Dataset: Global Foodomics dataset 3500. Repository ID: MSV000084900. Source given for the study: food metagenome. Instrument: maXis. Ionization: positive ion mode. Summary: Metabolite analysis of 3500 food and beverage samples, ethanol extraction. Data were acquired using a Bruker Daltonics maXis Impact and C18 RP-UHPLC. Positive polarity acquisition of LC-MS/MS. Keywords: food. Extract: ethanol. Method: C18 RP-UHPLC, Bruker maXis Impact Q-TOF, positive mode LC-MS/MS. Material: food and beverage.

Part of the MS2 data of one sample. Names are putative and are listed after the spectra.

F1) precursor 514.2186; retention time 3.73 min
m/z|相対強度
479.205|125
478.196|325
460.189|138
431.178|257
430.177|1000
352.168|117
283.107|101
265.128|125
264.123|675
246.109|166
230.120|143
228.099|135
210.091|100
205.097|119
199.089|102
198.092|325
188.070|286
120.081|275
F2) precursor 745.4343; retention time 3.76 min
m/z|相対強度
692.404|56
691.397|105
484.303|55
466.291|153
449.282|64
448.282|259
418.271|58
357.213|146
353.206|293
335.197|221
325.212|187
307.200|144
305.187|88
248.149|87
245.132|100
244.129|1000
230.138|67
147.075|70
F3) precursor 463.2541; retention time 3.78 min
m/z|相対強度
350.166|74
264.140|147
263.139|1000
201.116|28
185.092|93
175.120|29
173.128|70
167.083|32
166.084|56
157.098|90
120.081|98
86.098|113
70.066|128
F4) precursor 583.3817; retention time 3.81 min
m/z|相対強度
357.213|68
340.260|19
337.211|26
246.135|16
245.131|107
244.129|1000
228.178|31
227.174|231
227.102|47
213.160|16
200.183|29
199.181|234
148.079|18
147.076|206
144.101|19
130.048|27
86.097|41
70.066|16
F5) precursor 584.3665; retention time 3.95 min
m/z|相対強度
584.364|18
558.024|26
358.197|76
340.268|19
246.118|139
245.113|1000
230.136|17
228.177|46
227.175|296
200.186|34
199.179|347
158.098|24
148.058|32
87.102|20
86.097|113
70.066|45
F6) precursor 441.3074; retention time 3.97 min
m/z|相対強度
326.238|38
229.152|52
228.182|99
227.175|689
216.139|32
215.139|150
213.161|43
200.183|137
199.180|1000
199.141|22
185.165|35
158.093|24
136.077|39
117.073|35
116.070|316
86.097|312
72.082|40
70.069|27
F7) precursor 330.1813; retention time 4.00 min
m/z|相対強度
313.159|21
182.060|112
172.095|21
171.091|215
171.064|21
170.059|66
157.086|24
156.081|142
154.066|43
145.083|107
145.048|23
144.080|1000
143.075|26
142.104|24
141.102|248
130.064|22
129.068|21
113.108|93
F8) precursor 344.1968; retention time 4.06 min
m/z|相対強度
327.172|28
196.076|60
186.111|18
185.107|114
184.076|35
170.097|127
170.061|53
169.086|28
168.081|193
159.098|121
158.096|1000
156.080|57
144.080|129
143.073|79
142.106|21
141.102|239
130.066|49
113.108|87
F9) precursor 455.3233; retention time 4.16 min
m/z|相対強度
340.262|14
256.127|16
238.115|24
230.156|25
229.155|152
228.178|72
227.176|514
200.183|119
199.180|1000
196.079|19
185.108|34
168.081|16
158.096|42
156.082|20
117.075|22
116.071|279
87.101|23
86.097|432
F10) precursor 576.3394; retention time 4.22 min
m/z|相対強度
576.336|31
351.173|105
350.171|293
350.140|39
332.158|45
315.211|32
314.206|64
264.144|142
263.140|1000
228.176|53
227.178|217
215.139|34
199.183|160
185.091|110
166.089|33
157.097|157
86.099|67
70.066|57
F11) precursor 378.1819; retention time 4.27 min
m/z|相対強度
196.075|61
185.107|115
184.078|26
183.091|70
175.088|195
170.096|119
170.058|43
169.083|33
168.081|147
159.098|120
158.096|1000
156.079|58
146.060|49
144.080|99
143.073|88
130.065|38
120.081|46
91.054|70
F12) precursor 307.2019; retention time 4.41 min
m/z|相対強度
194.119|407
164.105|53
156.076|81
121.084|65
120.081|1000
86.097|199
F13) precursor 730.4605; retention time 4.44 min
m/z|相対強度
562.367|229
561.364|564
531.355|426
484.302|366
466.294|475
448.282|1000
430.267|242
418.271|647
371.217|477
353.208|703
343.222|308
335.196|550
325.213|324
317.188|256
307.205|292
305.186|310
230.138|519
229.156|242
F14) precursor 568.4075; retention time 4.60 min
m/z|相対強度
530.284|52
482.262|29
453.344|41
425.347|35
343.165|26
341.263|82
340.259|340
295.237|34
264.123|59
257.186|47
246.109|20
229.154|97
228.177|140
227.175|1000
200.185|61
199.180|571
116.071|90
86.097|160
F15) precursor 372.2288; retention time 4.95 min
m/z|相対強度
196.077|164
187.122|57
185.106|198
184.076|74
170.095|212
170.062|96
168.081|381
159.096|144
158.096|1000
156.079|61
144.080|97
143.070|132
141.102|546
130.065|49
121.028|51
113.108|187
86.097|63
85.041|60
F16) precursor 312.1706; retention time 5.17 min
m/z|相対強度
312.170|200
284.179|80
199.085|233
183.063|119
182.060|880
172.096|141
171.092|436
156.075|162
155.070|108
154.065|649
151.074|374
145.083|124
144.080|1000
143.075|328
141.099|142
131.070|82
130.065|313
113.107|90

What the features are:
F1 (514.2186): Ion C26H32N3O8+, likely [M+H]+ of C26H31N3O8; structure open. Class: Carboxylic acids and derivatives.
Annotated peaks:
  120.081 = C8H10N+
  188.070 = C11H10NO2+
  198.092 = C13H12NO+
  205.097 = C11H13N2O2+
  210.091 = C14H12NO+
  228.099 = C9H14N3O4+
  246.109 = C9H16N3O5+
  264.123 = C14H18NO4+
  283.107 = C16H15N2O3+
  352.168 = C25H22NO+
  430.177 = C25H24N3O4+ (loss of CH8O4)
  460.189 = C26H26N3O5+ (loss of 3 H2O)
  478.196 = C26H28N3O6+ (loss of 2 H2O)
  479.205 = C26H29N3O6+•
Structure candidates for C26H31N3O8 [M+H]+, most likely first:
  O=C(O)C(Cc1c[nH]c2ccccc12)NC(=O)C(Cc1ccccc1)NCC(=O)C(O)C(O)C(O)CO (in silico) (15%)
  none of these (85%)
F2 (745.4343): Unknown.
F3 (463.2541): Ion C23H35N4O6+, likely [M+H]+ of C23H34N4O6; structure open. Class: Polypeptides.
Annotated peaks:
  120.081 = C8H10N+
  173.128 = C8H17N2O2+
  185.092 = C8H13N2O3+
  263.139 = C14H19N2O3+
Structure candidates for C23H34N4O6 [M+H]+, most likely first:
  CCC(C)C(N)C(=O)NC(CO)C(=O)N1CCCC1C(=O)NC(Cc1ccccc1)C(=O)O (in silico) (5%)
  CC(C)CC(N)C(=O)NC(CO)C(=O)N1CCCC1C(=O)NC(Cc1ccccc1)C(=O)O (in silico) (5%)
  none of these (90%)
F4 (583.3817): Ion C28H51N6O7+, likely [M+H]+ of C28H50N6O7; structure open. Class: Polypeptides.
Annotated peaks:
  86.097 = C5H12N+
  147.076 = C5H11N2O3+
  199.181 = C11H23N2O+
  227.102 = C10H15N2O4+
  227.174 = C12H23N2O2+
  244.129 = C10H18N3O4+
  357.213 = C16H29N4O5+
Structure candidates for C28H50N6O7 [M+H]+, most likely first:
  CCC(C)C(N)C(=O)NC(C(=O)NC(C(=O)N1CCCC1C(=O)NC(CCC(N)=O)C(=O)O)C(C)CC)C(C)CC (in silico) (4%)
  CCC(C)C(NC(=O)C(N)CC(C)C)C(=O)NC(C(=O)N1CCCC1C(=O)NC(CCC(N)=O)C(=O)O)C(C)CC (in silico) (3%)
  CC(C)CC(N)C(=O)NC(CC(C)C)C(=O)NC(CC(C)C)C(=O)N1CCCC1C(=O)NC(CCC(N)=O)C(=O)O (3%)
  none of these (90%)
F5 (584.3665): Ion C28H50N5O8+, likely [M+H]+ of C28H49N5O8; structure open.
Annotated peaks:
  70.066 = C4H8N+
  86.097 = C5H12N+
  227.175 = C12H23N2O2+
  245.113 = C10H17N2O5+
  358.197 = C16H28N3O6+
  584.364 = C28H50N5O8+ (precursor)
F6 (441.3074): Ion C22H41N4O5+, likely [M+H]+ of C22H40N4O5; structure open.
Annotated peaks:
  86.097 = C5H12N+
  116.070 = C5H10NO2+
  199.180 = C11H23N2O+
  213.161 = C11H21N2O2+
  215.139 = C10H19N2O3+
  227.175 = C12H23N2O2+
F7 (330.1813): Ion C18H24N3O3+, likely [M+H]+ of C18H23N3O3; structure open. Class: Carboxylic acids and derivatives.
Annotated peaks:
  113.108 = C6H13N2+
  141.102 = C7H13N2O+
  144.080 = C10H10N+
  154.066 = C11H8N+
  156.081 = C11H10N+
  170.059 = C11H8NO+
  171.091 = C11H11N2+
  182.060 = C12H8NO+
Structure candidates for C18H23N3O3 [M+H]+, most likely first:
  CC(C)CC(NC(=O)C1Cc2c([nH]c3ccccc23)CN1)C(=O)O (in silico) (10%)
  CCC(C)C(NC(=O)C1Cc2c([nH]c3ccccc23)CN1)C(=O)O (in silico) (3%)
  none of these (87%)
F8 (344.1968): Ion C19H26N3O3+, likely [M+H]+ of C19H25N3O3; structure open.
Annotated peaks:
  113.108 = C6H13N2+
  130.066 = C9H8N+
  141.102 = C7H13N2O+
  144.080 = C10H10N+
  156.080 = C11H10N+
  158.096 = C11H12N+
  168.081 = C12H10N+
  170.061 = C11H8NO+
  170.097 = C12H12N+
  185.107 = C12H13N2+
  196.076 = C13H10NO+
Structure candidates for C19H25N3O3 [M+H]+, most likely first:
  CC(C)CC(NC(=O)C1Cc2c([nH]c3ccccc23)C(C)N1)C(=O)O (in silico) (8%)
  CCC(C)C(NC(=O)C1Cc2c([nH]c3ccccc23)C(C)N1)C(=O)O (in silico) (5%)
  none of these (87%)
F9 (455.3233): Composition C23H43N4O5+; not identified further.
Annotated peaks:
  86.097 = C5H12N+
  116.071 = C5H10NO2+
  158.096 = C11H12N+
  199.180 = C11H23N2O+
  227.176 = C12H23N2O2+
  229.155 = C11H21N2O3+
F10 (576.3394): Ion C29H46N5O7+, likely [M+H]+ of C29H45N5O7; structure open.
Annotated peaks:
  157.097 = C7H13N2O2+
  185.091 = C6H11N5O2+•
  228.176 = C16H22N+
  263.140 = C14H19N2O3+
  314.206 = C15H28N3O4+
  350.171 = C17H24N3O5+
  576.336 = C29H46N5O7+ (precursor)
F11 (378.1819): Ion C22H24N3O3+, likely [M+H]+ of C22H23N3O3; structure open. Class: Carboxylic acids and derivatives.
Annotated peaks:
  91.054 = C7H7+
  120.081 = C8H10N+
  146.060 = C9H8NO+
  158.096 = C11H12N+
  168.081 = C12H10N+
  170.096 = C12H12N+
  175.088 = C10H11N2O+
  183.091 = C12H11N2+
  185.107 = C12H13N2+
  196.075 = C13H10NO+
Structure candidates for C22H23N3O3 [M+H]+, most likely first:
  CC1NC(C(=O)NC(Cc2ccccc2)C(=O)O)Cc2c1[nH]c1ccccc21 (in silico) (18%)
  none of these (82%)
F12 (307.2019): Ion C17H27N2O3+, likely [M+H]+ of C17H26N2O3; structure open. Class: Carboxylic acids and derivatives.
Annotated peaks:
  86.097 = C5H12N+
  120.081 = C8H10N+
Structure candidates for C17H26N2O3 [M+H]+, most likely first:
  CCOC(=O)C(Cc1ccccc1)NC(=O)C(N)CC(C)C (7%)
  CCOC(=O)C(Cc1ccccc1)NC(=O)C(N)C(C)CC (in silico) (6%)
  none of these (87%)
F13 (730.4605): Not annotated.
F14 (568.4075): Ion C29H54N5O6+, likely [M+H]+ of C29H53N5O6; structure open.
Annotated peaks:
  86.097 = C5H12N+
  116.071 = C5H10NO2+
  199.180 = C11H23N2O+
  227.175 = C12H23N2O2+
  229.154 = C11H21N2O3+
  257.186 = C13H25N2O3+
  340.259 = C18H34N3O3+
  453.344 = C24H45N4O4+
Structure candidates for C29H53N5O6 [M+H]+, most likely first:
  CCC(C)C(N)C(=O)NC(CC(C)C)C(=O)NC(C(=O)NC(C(=O)N1CCCC1C(=O)O)C(C)CC)C(C)CC (in silico) (7%)
  CCC(C)C(NC(=O)C(CC(C)C)NC(=O)C(N)CC(C)C)C(=O)NC(CC(C)C)C(=O)N1CCCC1C(=O)O (in silico) (3%)
  none of these (90%)
F15 (372.2288): Ion C21H30N3O3+, likely [M+H]+ of C21H29N3O3; structure open.
Annotated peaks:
  86.097 = C5H12N+
  113.108 = C6H13N2+
  121.028 = C7H5O2+
  130.065 = C9H8N+
  141.102 = C7H13N2O+
  143.070 = C7H11O3+
  144.080 = C10H10N+
  158.096 = C11H12N+
  168.081 = C12H10N+
  170.095 = C12H12N+
  184.076 = C12H10NO+
  185.106 = C12H13N2+
  187.122 = C12H15N2+
  196.077 = C13H10NO+
F16 (312.1706): Composition C18H22N3O2+; not identified further.
Annotated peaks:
  113.107 = C6H13N2+
  130.065 = C9H8N+
  144.080 = C10H10N+
  154.065 = C11H8N+
  171.092 = C11H11N2+
  182.060 = C12H8NO+
  312.170 = C18H22N3O2+ (precursor)
